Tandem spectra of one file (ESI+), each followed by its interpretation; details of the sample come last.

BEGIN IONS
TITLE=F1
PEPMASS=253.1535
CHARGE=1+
110.0709 15
122.0708 15
124.0867 5
154.0858 10 C8H12NO2+
180.1015 8 C10H14NO2+
193.1081 15 C11H15NO2+•
208.0961 100 C11H14NO3+
221.1386 4
235.1306 9
END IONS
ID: Composition C13H21N2O3+; not identified further. Another ion of the same compound would help confirm this. Estimated probability 0.91. Elutes at 0.9 min.

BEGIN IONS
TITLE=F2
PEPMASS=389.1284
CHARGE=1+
110.0708 3 C5H8N3+
115.0207 4 C5H7OS+
122.0708 25 C6H8N3+
123.0787 5
124.0865 4 C6H10N3+
137.0818 1 C6H9N4+
139.0973 4 C6H11N4+
149.0816 2 C7H9N4+
154.0429 1 C6H8N3S+
167.0922 7 C7H11N4O+
219.1236 1 C11H15N4O+
222.1466 1
230.0950 12 C12H11FN4+•
250.0522 1
250.1419 1
253.1108 5
281.1055 3
314.0849 1 C15H13FN5S+
371.1171 2 C16H16FN8S+
389.1289 100 precursor
END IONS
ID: Formula only (level 4): C16H17FN8OS, [M+H]+. Elutes at 1.0 min.

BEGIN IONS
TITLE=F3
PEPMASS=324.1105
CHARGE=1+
122.0708 63 C6H8N3+
123.0787 3
142.0315 3 C6H8NOS+
163.0974 3 C8H11N4+
306.0991 3
324.1115 100 precursor
END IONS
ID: Composition C13H18N5O3S+; not identified further. Estimated probability 0.94. Elutes at 1.0 min.

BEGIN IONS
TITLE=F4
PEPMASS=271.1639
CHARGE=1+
182.1170 10 C10H16NO2+
208.0962 100 C11H14NO3+
226.1067 64 C11H16NO4+
253.1539 13 C13H21N2O3+
271.1678 28
END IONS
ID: C13H23N2O4+; most likely C13H22N2O4 as [M+H]+. No structure assigned. Estimated probability 0.76. Elutes at 1.1 min.

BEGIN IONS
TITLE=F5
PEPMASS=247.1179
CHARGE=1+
122.0712 1 C6H8N3+
174.1023 1 C10H12N3+
201.0891 1
202.0971 11 C11H12N3O+
215.0911 1 C11H11N4O+
219.1236 10 C11H15N4O+
247.1185 100 precursor
END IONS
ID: Composition C12H15N4O2+; not identified further. Estimated probability 0.99. Elutes at 1.8 min.

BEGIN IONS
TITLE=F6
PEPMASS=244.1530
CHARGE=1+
83.0851 4 C6H11+
84.0440 3 C4H6NO+
116.0702 18 C5H10NO2+
130.0495 22 C5H8NO3+
145.0492 7 C6H9O4+
162.0757 37 C6H12NO4+
198.1483 8 C11H20NO2+
244.1532 100 precursor
END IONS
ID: Composition C12H22NO4+; not identified further. Class: Carboxylic acids and derivatives. Estimated probability 1.00. Elutes at 2.2 min.

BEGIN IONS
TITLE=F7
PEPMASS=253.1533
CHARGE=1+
154.0861 8 C8H12NO2+
180.1017 6 C10H14NO2+
208.0965 100 C11H14NO3+
253.1544 13 precursor
END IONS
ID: C13H21N2O3+; most likely C13H20N2O3 as [M+H]+. No structure assigned. Estimated probability 0.75. Elutes at 2.2 min.
Ranked candidates for C13H20N2O3 [M+H]+: COc1ccc(OC(=O)N(C)C)c(CN(C)C)c1: 6%; COc1ccc(CN(C)C)c(OC(=O)N(C)C)c1: 4%; not listed: 90%

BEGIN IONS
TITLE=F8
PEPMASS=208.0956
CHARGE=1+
72.0440 54 C3H6NO+
135.0436 3 C8H7O2+
154.0858 29 C8H12NO2+
163.0384 3 C9H7O3+
180.1013 22 C10H14NO2+
190.0316 2
190.0849 2 C11H12NO2+
190.1218 5
208.0962 100 precursor
END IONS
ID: Composition C11H14NO3+; not identified further. Estimated probability 1.00. Elutes at 2.5 min.

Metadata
Source given for the study: environmental samples
Instrument: LTQ Orbitrap Elite
Preparation in this study: 1 L bulk water filtered (0.2 um), dissolved organic matter extracted by solid phase extraction on PPL (200 mg); LTQ Orbitrap Elite LC-MS.
Sample: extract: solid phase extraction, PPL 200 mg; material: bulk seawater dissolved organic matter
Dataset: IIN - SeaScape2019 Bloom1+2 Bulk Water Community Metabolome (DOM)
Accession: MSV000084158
